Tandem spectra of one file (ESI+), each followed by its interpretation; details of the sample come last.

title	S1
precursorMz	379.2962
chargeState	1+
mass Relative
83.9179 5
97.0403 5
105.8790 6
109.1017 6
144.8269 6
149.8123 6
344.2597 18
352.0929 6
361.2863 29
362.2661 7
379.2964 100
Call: Unassigned. tR 7.8 min.

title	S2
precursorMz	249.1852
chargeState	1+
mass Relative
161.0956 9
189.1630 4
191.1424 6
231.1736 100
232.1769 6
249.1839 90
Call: Likely formula C16H24O2 ([M+H]+, ion C16H25O2+). tR 7.9 min.
Peak formulas, by exact mass: 249.1839: C16H25O2+ (precursor); 231.1736: C16H23O+ loss of H2O; 191.1424: C13H19O+ loss of C3H6O; 189.1630: C14H21+ loss of C2H4O2; 161.0956: C11H13O+ loss of C5H12O
Structure candidates for C16H24O2 [M+H]+, most likely first: CC1=C2CC3CC(CO)C(C)C2(CC1=O)C3(C)C (13%); CCCC1CCC2=C(CCC3(C)C2=CCC3O)O1 (8%); CC1(C)CCCC2(C)C1=CC(=O)C1(C)OCCC21 (4%); something else (75%)

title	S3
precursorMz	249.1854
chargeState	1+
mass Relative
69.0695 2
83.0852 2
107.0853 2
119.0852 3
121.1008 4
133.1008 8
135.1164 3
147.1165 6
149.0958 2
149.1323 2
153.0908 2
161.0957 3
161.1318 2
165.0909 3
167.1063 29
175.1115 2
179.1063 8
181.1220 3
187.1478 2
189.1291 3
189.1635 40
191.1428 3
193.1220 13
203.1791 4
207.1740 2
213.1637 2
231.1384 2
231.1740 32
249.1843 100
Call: Likely formula C16H24O2 ([M+H]+, ion C16H25O2+). tR 8.2 min.
Peak formulas, by exact mass: 249.1843: C16H25O2+ (precursor); 231.1740: C16H23O+ loss of H2O; 213.1637: C16H21+ loss of 2 H2O; 207.1740: C14H23O+ loss of C2H2O; 203.1791: C15H23+ loss of CH2O2; 193.1220: C12H17O2+ loss of C4H8; 191.1428: C13H19O+ loss of C3H6O; 189.1635: C14H21+ loss of C2H4O2; 187.1478: C14H19+ loss of C2H6O2; 181.1220: C11H17O2+ loss of C5H8; 179.1063: C11H15O2+ loss of C5H10; 175.1115: C12H15O+ loss of C4H10O; 167.1063: C10H15O2+ loss of C6H10; 165.0909: C10H13O2+ loss of C6H12; 161.1318: C12H17+ loss of C4H8O2; 161.0957: C11H13O+ loss of C5H12O; 153.0908: C9H13O2+ loss of C7H12; 149.1323: C11H17+; 149.0958: C10H13O+; 147.1165: C11H15+; 135.1164: C10H15+; 133.1008: C10H13+; 121.1008: C9H13+; 119.0852: C9H11+; 107.0853: C8H11+; 83.0852: C6H11+; 69.0695: C5H9+

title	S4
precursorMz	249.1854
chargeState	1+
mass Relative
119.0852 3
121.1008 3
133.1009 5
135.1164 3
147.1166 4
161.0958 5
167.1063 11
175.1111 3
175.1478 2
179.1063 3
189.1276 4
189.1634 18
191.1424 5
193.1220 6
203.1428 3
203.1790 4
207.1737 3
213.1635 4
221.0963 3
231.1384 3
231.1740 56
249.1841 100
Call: Likely formula C16H24O2 ([M+H]+, ion C16H25O2+). tR 8.2 min.
Peak formulas, by exact mass: 249.1841: C16H25O2+ (precursor); 231.1740: C16H23O+ loss of H2O; 213.1635: C16H21+ loss of 2 H2O; 207.1737: C14H23O+ loss of C2H2O; 203.1790: C15H23+ loss of CH2O2; 203.1428: C14H19O+ loss of C2H6O; 193.1220: C12H17O2+ loss of C4H8; 191.1424: C13H19O+ loss of C3H6O; 189.1634: C14H21+ loss of C2H4O2; 189.1276: C13H17O+ loss of C3H8O; 179.1063: C11H15O2+ loss of C5H10; 175.1478: C13H19+ loss of C3H6O2; 175.1111: C12H15O+ loss of C4H10O; 167.1063: C10H15O2+ loss of C6H10; 161.0958: C11H13O+ loss of C5H12O; 147.1166: C11H15+; 135.1164: C10H15+; 133.1009: C10H13+; 121.1008: C9H13+; 119.0852: C9H11+

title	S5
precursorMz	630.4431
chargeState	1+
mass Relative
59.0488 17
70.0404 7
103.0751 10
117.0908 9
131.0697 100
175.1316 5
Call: Likely formula C30H60O12 ([M+NH4]+, ion C30H64NO12+). tR 8.3 min.
Peak formulas, by exact mass: 175.1316: C9H19O3+; 131.0697: C6H11O3+; 117.0908: C6H13O2+; 103.0751: C5H11O2+; 59.0488: C3H7O+
Structure candidates for C30H60O12 [M+NH4]+, most likely first: CC(O)COC(C)COC(C)COC(C)COC(C)COC(C)COC(C)COC(C)COC(C)COC(C)C(=O)O (in silico) (11%); CC(O)COC(C)COC(C)COC(C)COC(C)COC(C)COC(C)COC(C)COC(C)COCCC(=O)O (4%); something else (85%)

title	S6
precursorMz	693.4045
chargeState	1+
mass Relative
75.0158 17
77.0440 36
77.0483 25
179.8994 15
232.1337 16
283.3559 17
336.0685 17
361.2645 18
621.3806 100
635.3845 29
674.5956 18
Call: Not annotated. tR 8.4 min.

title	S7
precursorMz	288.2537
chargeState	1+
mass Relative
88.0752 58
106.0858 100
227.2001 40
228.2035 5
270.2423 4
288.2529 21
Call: Neutral formula C16H33NO3 ([M+H]+); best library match Lauryl diethanolamide, SMILES CCCCCCCCCCCC(=O)N(CCO)CCO. Branching and double-bond position are not determined by this spectrum. Class: Lipids and lipid-like molecules / Fatty Acyls. tR 8.6 min.
Peak formulas, by exact mass: 288.2529: C16H34NO3+ (precursor); 270.2423: C16H32NO2+ loss of H2O; 227.2001: C14H27O2+ loss of C2H7NO; 106.0858: C4H12NO2+; 88.0752: C4H10NO+

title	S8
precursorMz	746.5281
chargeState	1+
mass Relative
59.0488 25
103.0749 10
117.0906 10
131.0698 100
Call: Likely formula C36H72O14 ([M+NH4]+, ion C36H76NO14+). Likely class: Organooxygen compounds. tR 8.9 min.
Peak formulas, by exact mass: 131.0698: C6H11O3+; 117.0906: C6H13O2+; 103.0749: C5H11O2+; 59.0488: C3H7O+
Structure candidates for C36H72O14 [M+NH4]+, most likely first: CC(O)COC(C)COC(C)COC(C)COC(C)COC(C)COC(C)COC(C)COC(C)COC(C)COC(C)COCCC(=O)O (16%); something else (84%)

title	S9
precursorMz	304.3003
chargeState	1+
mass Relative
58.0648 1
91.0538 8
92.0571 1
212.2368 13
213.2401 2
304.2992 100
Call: [M]+ of C21H38N: Benzododecinium, CCCCCCCCCCCC[N+](C)(C)Cc1ccccc1, or an isomer much like it. Likely class: Benzene and substituted derivatives. tR 9.0 min.
Peak formulas, by exact mass: 304.2992: C21H38N+ (precursor); 212.2368: C14H30N+ loss of C7H8; 91.0538: C7H7+; 58.0648: C3H8N+
Structure candidates for C21H38N [M]+, most likely first: Benzododecinium, CCCCCCCCCCCC[N+](C)(C)Cc1ccccc1 (93%); something else (7%)

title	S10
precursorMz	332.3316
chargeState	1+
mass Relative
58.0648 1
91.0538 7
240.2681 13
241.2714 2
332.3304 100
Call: [M]+ of C23H42N: Benzyl-dimethyl-tetradecylammonium, CCCCCCCCCCCCCC[N+](C)(C)Cc1ccccc1, or an isomer much like it. Likely class: Benzene and substituted derivatives. tR 9.3 min.
Peak formulas, by exact mass: 332.3304: C23H42N+ (precursor); 240.2681: C16H34N+ loss of C7H8; 91.0538: C7H7+; 58.0648: C3H8N+
Structure candidates for C23H42N [M]+, most likely first: Benzyl-dimethyl-tetradecylammonium, CCCCCCCCCCCCCC[N+](C)(C)Cc1ccccc1 (96%); something else (4%)

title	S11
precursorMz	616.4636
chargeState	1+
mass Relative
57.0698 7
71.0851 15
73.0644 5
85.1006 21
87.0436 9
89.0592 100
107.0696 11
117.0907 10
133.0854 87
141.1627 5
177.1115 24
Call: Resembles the [M+NH4]+ spectrum of Polidocanol (CCCCCCCCCCCCOCCOCCOCCOCCOCCOCCOCCOCCOCCO, m/z 600.4681); the precursor differs by +O. Ion C30H66NO11+, neutral C30H62O11. Probably an extra oxygen (hydroxylated or oxidized form); the site is not known. The link is tentative. tR 9.4 min.
Peak formulas, by exact mass: 177.1115: C8H17O4+; 133.0854: C6H13O3+; 117.0907: C6H13O2+; 107.0696: C4H11O3+; 89.0592: C4H9O2+; 87.0436: C4H7O2+; 85.1006: C6H13+; 73.0644: C4H9O+; 71.0851: C5H11+; 57.0698: C4H9+

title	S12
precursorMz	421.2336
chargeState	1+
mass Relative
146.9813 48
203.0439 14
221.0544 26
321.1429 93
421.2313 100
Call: Level 3: related to the [M+Na]+ ion of a known compound, CCCCOCCOP(=O)(OCCOCCCC)OCCOCCC(C)O, with -O (-15.9949 Da). Likely C18H39O7P, observed as [M+Na]+. The scaffold is a hypothesis. tR 9.6 min.
Peak formulas, by exact mass: 421.2313: C18H39NaO7P+ (precursor); 321.1429: C12H27NaO6P+; 221.0544: C6H15NaO5P+; 203.0439: C6H13NaO4P+; 146.9813: C2H5NaO4P+

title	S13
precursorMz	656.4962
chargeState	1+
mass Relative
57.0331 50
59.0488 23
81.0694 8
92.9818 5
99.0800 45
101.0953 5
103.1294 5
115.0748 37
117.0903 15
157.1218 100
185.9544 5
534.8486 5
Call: Likely formula C33H66O11 ([M+NH4]+, ion C33H70NO11+). Likely class: Organooxygen compounds. tR 9.7 min.
Peak formulas, by exact mass: 157.1218: C9H17O2+; 117.0903: C6H13O2+; 115.0748: C6H11O2+; 101.0953: C6H13O+; 99.0800: C6H11O+; 92.9818: CHO5+; 81.0694: C6H9+; 59.0488: C3H7O+; 57.0331: C3H5O+
Structure candidates for C33H66O11 [M+NH4]+, most likely first: C=CCOCC(C)OCC(C)OCC(C)OCC(C)OCC(C)OCC(C)OCC(C)OCC(C)OCC(C)OCC(C)O (in silico) (10%); C=CCOC(C)COC(C)COC(C)COC(C)COC(C)COC(C)COC(C)COC(C)COC(C)COC(C)CO (in silico) (8%); CCC(C)(C)C(=O)OCC(C)OCC(C)OCC(C)OCC(C)OCC(C)OCC(C)OCC(C)OCC(C)OCC(C)O (3%); C=CCOCCCOCCCOCCCOCCCOCCCOCCCOCCCOCCCOCCCOCC(C)O (3%); something else (76%)

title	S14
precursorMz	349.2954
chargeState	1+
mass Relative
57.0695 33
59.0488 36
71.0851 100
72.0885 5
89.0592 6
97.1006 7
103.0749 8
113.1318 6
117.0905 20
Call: Likely formula C19H40O5 ([M+H]+, ion C19H41O5+). Likely class: Organooxygen compounds. tR 9.8 min.
Peak formulas, by exact mass: 117.0905: C6H13O2+; 113.1318: C8H17+; 103.0749: C5H11O2+; 97.1006: C7H13+; 71.0851: C5H11+; 59.0488: C3H7O+; 57.0695: C4H9+

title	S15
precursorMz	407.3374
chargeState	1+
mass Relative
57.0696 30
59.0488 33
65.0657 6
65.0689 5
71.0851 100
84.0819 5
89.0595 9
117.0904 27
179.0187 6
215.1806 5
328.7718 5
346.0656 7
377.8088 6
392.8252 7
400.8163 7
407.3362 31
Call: Likely formula C22H46O6 ([M+H]+, ion C22H47O6+). Likely class: Organooxygen compounds. tR 10.1 min.
Peak formulas, by exact mass: 407.3362: C22H47O6+ (precursor); 117.0904: C6H13O2+; 71.0851: C5H11+; 59.0488: C3H7O+; 57.0696: C4H9+

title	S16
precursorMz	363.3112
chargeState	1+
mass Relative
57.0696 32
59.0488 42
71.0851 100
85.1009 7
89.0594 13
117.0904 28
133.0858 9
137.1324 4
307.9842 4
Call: Likely formula C20H42O5 ([M+H]+, ion C20H43O5+). Likely class: Organooxygen compounds. tR 10.1 min.
Peak formulas, by exact mass: 137.1324: C10H17+; 117.0904: C6H13O2+; 85.1009: C6H13+; 71.0851: C5H11+; 59.0488: C3H7O+; 57.0696: C4H9+
Structure candidates for C20H42O5 [M+H]+, most likely first: CCCCC(CC)COCC(C)OCC(C)OCC(C)OCC(C)O (17%); CCCCCCCCOCC(C)OCC(C)OCC(C)OCC(C)O (14%); 3,6,9,12-Tetraoxatetracosan-1-ol, CCCCCCCCCCCCOCCOCCOCCOCCO (7%); 2-[2-[2-(2-octoxypropoxy)propoxy]propoxy]propan-1-ol, CCCCCCCCOC(C)COC(C)COC(C)COC(C)CO (4%); CCCCC(CC)COC(C)COC(C)COC(C)COC(C)CO (3%); something else (55%)

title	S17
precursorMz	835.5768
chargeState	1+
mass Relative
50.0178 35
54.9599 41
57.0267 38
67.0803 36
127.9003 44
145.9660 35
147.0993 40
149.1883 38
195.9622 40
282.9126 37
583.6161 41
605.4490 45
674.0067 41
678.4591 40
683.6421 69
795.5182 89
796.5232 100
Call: Not annotated. tR 10.4 min.

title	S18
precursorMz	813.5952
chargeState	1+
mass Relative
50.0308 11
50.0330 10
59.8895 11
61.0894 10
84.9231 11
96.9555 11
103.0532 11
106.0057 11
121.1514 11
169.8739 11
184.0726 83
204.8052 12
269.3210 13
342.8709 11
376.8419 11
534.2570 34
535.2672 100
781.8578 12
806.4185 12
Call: No annotation. tR 10.4 min.

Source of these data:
Source given for the study: environmental samples
Mass spectrometer: LTQ Orbitrap Elite
Sample: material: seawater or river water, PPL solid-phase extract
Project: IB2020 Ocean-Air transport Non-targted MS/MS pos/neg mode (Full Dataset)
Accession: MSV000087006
